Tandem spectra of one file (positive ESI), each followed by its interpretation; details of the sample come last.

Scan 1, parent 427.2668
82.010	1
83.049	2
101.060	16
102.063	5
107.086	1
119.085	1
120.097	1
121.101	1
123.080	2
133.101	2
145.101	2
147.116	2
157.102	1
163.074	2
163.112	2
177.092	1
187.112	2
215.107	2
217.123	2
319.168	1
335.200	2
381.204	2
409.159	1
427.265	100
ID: Ion C21H40NaO7+, likely [M+Na]+ of C21H40O7; structure open. Likely class: Fatty Acyls. Another ion of the same compound would help confirm this. tR 494 s.
Fragment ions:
  83.049: C5H7O+
  101.060: C5H9O2+
  107.086: C8H11+
  119.085: C9H11+
  121.101: C9H13+
  123.080: C8H11O+
  133.101: C10H13+
  145.101: C11H13+
  147.116: C11H15+
  157.102: C12H13+
  163.112: C11H15O+
  177.092: C11H13O2+
  187.112: C13H15O+
  215.107: C14H15O2+
  217.123: C14H17O2+
  427.265: C21H40NaO7+ precursor

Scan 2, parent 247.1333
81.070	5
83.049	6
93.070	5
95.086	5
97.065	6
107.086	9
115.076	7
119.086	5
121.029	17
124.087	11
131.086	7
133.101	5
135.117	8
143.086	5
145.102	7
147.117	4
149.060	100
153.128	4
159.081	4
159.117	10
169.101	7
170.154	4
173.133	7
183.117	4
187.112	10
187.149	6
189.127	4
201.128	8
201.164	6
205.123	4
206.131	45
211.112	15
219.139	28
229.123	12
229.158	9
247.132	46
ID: Ion formula C15H19O3+; adduct and structure open. tR 524 s.
Ranked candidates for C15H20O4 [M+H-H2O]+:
  5-(4-ethoxyphenyl)-3,3-dimethyl-5-oxopentanoic acid, CCOc1ccc(C(=O)CC(C)(C)CC(=O)O)cc1 10%
  something else 90%
Fragment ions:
  81.070: C6H9+
  83.049: C5H7O+
  93.070: C7H9+
  95.086: C7H11+
  97.065: C6H9O+
  107.086: C8H11+
  115.076: C6H11O2+
  119.086: C9H11+
  121.029: C7H5O2+
  131.086: C10H11+
  133.101: C10H13+
  135.117: C10H15+
  143.086: C11H11+
  145.102: C11H13+
  147.117: C11H15+
  149.060: C9H9O2+ loss of C6H10O
  159.117: C12H15+ loss of C3H4O3
  169.101: C13H13+ loss of C2H6O3
  173.133: C13H17+ loss of C2H2O3
  183.117: C14H15+ loss of CH2O2 + H2O
  187.112: C13H15O+ loss of C2H4O2
  189.127: C13H17O+ loss of C2H2O2
  201.128: C14H17O+ loss of CH2O2
  205.123: C13H17O2+ loss of C2H2O
  206.131: C13H18O2+•
  211.112: C15H15O+ loss of 2 H2O
  219.139: C14H19O2+ loss of CO
  229.123: C15H17O2+ loss of H2O
  247.132: C15H19O3+ precursor

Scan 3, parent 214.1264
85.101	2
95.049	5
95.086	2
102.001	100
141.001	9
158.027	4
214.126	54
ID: C11H19NOS, seen as [M+H]+; assigned to Octhilinone, CCCCCCCCn1sccc1=O. tR 573 s.
Ranked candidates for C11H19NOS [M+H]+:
  Octhilinone, CCCCCCCCn1sccc1=O 93%
  something else 7%
Fragment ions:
  95.049: C6H7O+
  102.001: C3H4NOS+
  214.126: C11H20NOS+ precursor

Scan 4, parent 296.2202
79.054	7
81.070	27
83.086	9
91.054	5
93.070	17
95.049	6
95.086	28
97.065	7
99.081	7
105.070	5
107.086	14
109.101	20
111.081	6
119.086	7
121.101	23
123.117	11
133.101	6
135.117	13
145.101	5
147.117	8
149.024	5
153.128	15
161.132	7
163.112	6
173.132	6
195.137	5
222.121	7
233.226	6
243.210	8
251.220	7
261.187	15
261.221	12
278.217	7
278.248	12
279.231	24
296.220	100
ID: Ion formula C15H31NNaO3+; adduct and structure open. Another ion of the same compound would help confirm this. tR 574 s.
Fragment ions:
  79.054: C6H7+
  81.070: C6H9+
  83.086: C6H11+
  91.054: C7H7+
  93.070: C7H9+
  95.049: C6H7O+
  95.086: C7H11+
  97.065: C6H9O+
  99.081: C6H11O+
  105.070: C8H9+
  107.086: C8H11+
  109.101: C8H13+
  111.081: C7H11O+
  119.086: C9H11+
  121.101: C9H13+
  123.117: C9H15+
  133.101: C10H13+
  135.117: C10H15+
  145.101: C11H13+
  147.117: C11H15+
  153.128: C10H17O+
  161.132: C12H17+
  173.132: C13H17+
  195.137: C12H19O2+
  296.220: C15H31NNaO3+ precursor

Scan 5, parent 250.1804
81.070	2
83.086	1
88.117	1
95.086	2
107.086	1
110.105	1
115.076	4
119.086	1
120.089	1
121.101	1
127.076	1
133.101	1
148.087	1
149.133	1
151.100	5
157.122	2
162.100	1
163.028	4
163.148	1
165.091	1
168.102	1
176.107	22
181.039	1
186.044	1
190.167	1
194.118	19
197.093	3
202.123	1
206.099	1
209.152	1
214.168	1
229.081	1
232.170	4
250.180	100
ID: Ion C15H24NO2+, likely [M+H]+ of C15H23NO2; structure open. tR 581 s.
Fragment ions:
  81.070: C6H9+
  83.086: C6H11+
  95.086: C7H11+
  107.086: C8H11+
  115.076: C6H11O2+
  119.086: C9H11+
  127.076: C7H11O2+
  149.133: C11H17+
  151.100: C9H13NO+•
  157.122: C9H17O2+ loss of C6H7N
  176.107: C11H14NO+ loss of C4H10O
  194.118: C11H16NO2+ loss of C4H8
  232.170: C15H22NO+ loss of H2O
  250.180: C15H24NO2+ precursor

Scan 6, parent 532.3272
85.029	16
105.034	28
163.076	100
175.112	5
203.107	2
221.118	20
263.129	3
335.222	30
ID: Ion formula C30H46NO7+; adduct and structure open. tR 662 s.
Fragment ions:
  85.029: C4H5O2+
  105.034: C7H5O+
  163.076: C10H11O2+
  175.112: C12H15O+
  221.118: C13H17O3+
  335.222: C20H31O4+

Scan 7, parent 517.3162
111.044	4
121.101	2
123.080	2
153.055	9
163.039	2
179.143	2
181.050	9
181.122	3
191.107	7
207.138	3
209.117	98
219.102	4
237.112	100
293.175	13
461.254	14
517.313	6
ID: Ion C30H45O7+, likely [M+H]+ of C30H44O7; structure open. tR 666 s.
Fragment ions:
  111.044: C6H7O2+
  153.055: C8H9O3+
  181.050: C9H9O4+
  191.107: C12H15O2+
  209.117: C12H17O3+
  237.112: C13H17O4+
  293.175: C17H25O4+
  461.254: C26H37O7+ loss of C4H8
  517.313: C30H45O7+ precursor

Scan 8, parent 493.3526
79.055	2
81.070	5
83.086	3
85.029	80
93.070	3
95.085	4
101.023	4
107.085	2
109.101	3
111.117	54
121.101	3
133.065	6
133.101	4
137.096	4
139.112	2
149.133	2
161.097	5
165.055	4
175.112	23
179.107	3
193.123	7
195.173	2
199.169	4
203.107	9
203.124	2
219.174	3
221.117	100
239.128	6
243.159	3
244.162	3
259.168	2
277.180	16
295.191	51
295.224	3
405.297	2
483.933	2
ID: Best ion formula, uncertain: C29H49O6+. tR 680 s.
Fragment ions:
  81.070: C6H9+
  85.029: C4H5O2+
  111.117: C8H15+
  133.065: C9H9O+
  161.097: C11H13O+
  165.055: C9H9O3+
  175.112: C12H15O+
  193.123: C12H17O2+
  203.107: C13H15O2+
  221.117: C13H17O3+
  239.128: C13H19O4+
  277.180: C17H25O3+
  295.191: C17H27O4+

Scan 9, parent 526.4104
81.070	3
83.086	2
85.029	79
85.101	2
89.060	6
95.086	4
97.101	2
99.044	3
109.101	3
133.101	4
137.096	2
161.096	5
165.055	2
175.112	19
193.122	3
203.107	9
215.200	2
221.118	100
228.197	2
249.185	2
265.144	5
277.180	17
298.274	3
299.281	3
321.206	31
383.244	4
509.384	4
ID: Ion C30H56NO6+, likely [M+NH4]+ of C30H52O6; structure open. tR 693 s.
Fragment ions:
  85.029: C4H5O2+
  133.101: C10H13+
  161.096: C11H13O+
  175.112: C12H15O+
  203.107: C13H15O2+
  221.118: C13H17O3+
  265.144: C15H21O4+
  277.180: C17H25O3+
  383.244: C21H35O6+

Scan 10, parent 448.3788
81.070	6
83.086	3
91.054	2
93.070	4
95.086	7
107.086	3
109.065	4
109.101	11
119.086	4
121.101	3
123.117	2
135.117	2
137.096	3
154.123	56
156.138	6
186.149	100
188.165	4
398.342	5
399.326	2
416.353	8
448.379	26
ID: Best ion formula, uncertain: C28H50NO3+. tR 699 s.
Fragment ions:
  81.070: C6H9+
  95.086: C7H11+
  109.101: C8H13+
  119.086: C9H11+
  154.123: C9H16NO+
  156.138: C9H18NO+
  186.149: C10H20NO2+
  398.342: C27H44NO+ loss of CH6O2
  416.353: C27H46NO2+ loss of CH4O
  448.379: C28H50NO3+ precursor

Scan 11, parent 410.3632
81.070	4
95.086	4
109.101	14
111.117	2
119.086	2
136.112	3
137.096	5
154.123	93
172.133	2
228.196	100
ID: Ion C25H48NO3+, likely [M+H]+ of C25H47NO3; structure open. tR 699 s.
Fragment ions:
  81.070: C6H9+
  95.086: C7H11+
  109.101: C8H13+
  137.096: C9H13O+
  154.123: C9H16NO+
  228.196: C13H26NO2+

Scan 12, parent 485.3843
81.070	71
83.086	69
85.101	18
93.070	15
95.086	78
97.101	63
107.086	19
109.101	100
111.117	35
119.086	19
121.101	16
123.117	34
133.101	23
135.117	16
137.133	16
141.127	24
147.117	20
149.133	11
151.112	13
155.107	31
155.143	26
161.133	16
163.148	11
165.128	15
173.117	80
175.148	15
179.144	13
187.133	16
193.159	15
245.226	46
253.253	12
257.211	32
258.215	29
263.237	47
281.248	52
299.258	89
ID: Ion formula C28H53O6+; adduct and structure open. Another ion of the same compound would help confirm this. tR 702 s.
Fragment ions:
  81.070: C6H9+
  83.086: C6H11+
  85.101: C6H13+
  93.070: C7H9+
  95.086: C7H11+
  97.101: C7H13+
  107.086: C8H11+
  109.101: C8H13+
  111.117: C8H15+
  119.086: C9H11+
  121.101: C9H13+
  123.117: C9H15+
  133.101: C10H13+
  135.117: C10H15+
  137.133: C10H17+
  141.127: C9H17O+
  147.117: C11H15+
  149.133: C11H17+
  151.112: C10H15O+
  155.107: C9H15O2+
  155.143: C10H19O+
  161.133: C12H17+
  163.148: C12H19+
  165.128: C11H17O+
  173.117: C9H17O3+
  175.148: C13H19+
  179.144: C12H19O+
  187.133: C10H19O3+
  193.159: C13H21O+
  245.226: C18H29+
  253.253: C17H33O+
  257.211: C15H29O3+
  263.237: C18H31O+
  281.248: C18H33O2+
  299.258: C18H35O3+

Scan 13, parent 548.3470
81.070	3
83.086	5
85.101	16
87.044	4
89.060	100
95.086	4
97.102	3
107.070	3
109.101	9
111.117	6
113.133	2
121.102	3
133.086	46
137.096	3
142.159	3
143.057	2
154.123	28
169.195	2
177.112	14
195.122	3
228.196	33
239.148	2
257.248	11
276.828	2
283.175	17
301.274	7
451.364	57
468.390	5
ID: Ion formula C24H54NO10S+; adduct and structure open. Likely class: Organic sulfuric acids and derivatives. tR 705 s.
Fragment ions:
  83.086: C6H11+
  85.101: C6H13+
  89.060: C4H9O2+
  109.101: C8H13+
  111.117: C8H15+
  133.086: C6H13O3+
  154.123: C9H16NO+
  177.112: C8H17O4+
  228.196: C13H26NO2+
  257.248: C16H33O2+
  283.175: C12H27O7+
  301.274: C18H37O3+
  451.364: C24H51O7+ loss of H3NO3S

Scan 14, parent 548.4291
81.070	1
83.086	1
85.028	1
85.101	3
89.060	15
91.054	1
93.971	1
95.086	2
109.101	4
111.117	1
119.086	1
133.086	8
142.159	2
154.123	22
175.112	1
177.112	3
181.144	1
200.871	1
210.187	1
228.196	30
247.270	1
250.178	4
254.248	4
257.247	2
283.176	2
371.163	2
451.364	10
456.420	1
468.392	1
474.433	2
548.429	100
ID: Ion C31H59NNaO5+, likely [M+Na]+ of C31H59NO5; structure open. Likely class: Carboxylic acids and derivatives. Another ion of the same compound would help confirm this. tR 709 s.
Fragment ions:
  81.070: C6H9+
  85.101: C6H13+
  91.054: C7H7+
  95.086: C7H11+
  109.101: C8H13+
  111.117: C8H15+
  142.159: C9H20N+
  154.123: C9H16NO+
  228.196: C13H26NO2+
  250.178: C13H25NNaO2+
  254.248: C16H32NO+
  257.247: C16H33O2+
  548.429: C31H59NNaO5+ precursor

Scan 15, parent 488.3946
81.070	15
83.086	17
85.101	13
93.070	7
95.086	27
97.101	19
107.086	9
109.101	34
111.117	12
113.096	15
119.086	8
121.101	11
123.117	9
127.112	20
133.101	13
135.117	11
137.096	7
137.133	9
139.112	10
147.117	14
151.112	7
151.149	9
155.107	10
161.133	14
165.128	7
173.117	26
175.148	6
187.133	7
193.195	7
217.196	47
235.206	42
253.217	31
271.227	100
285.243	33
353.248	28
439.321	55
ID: Ion C27H54NO6+, likely [M+NH4]+ of C27H50O6; structure open. tR 712 s.
Fragment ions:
  81.070: C6H9+
  83.086: C6H11+
  85.101: C6H13+
  93.070: C7H9+
  95.086: C7H11+
  97.101: C7H13+
  107.086: C8H11+
  109.101: C8H13+
  111.117: C8H15+
  113.096: C7H13O+
  119.086: C9H11+
  121.101: C9H13+
  123.117: C9H15+
  127.112: C8H15O+
  133.101: C10H13+
  135.117: C10H15+
  137.096: C9H13O+
  137.133: C10H17+
  139.112: C9H15O+
  147.117: C11H15+
  151.112: C10H15O+
  151.149: C11H19+
  155.107: C9H15O2+
  161.133: C12H17+
  165.128: C11H17O+
  173.117: C9H17O3+
  175.148: C13H19+
  187.133: C10H19O3+
  193.195: C14H25+
  217.196: C16H25+
  235.206: C16H27O+
  253.217: C16H29O2+
  271.227: C16H31O3+
  285.243: C17H33O3+

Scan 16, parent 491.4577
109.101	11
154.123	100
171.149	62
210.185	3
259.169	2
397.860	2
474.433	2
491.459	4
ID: Ion formula C31H59N2O2+; adduct and structure open. tR 754 s.
Fragment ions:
  109.101: C8H13+
  154.123: C9H16NO+
  171.149: C9H19N2O+
  491.459: C31H59N2O2+ precursor

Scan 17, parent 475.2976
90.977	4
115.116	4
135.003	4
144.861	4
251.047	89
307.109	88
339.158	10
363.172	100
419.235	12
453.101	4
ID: Ion C28H44O4P+, likely [M+H]+ of C28H43O4P; structure open. Likely class: Organic phosphoric acids and derivatives. tR 786 s.
Ranked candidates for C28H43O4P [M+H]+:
  bis(2,4-ditert-butylphenyl) hydrogen phosphate, CC(C)(C)c1ccc(OP(=O)(O)Oc2ccc(C(C)(C)C)cc2C(C)(C)C)c(C(C)(C)C)c1 40%
  something else 60%
Fragment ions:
  251.047: C12H12O4P+
  307.109: C16H20O4P+
  363.172: C20H28O4P+
  419.235: C24H36O4P+ loss of C4H8

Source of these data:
Source given for the study: environmental samples
Acquired on: Q Exactive
Extract: solid phase extraction (PPL), methanol
Method: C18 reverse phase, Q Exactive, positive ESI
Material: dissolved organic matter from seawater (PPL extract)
Study: Lab ETNP 2017 and 2018
Keywords: DOM, marine metabolomes
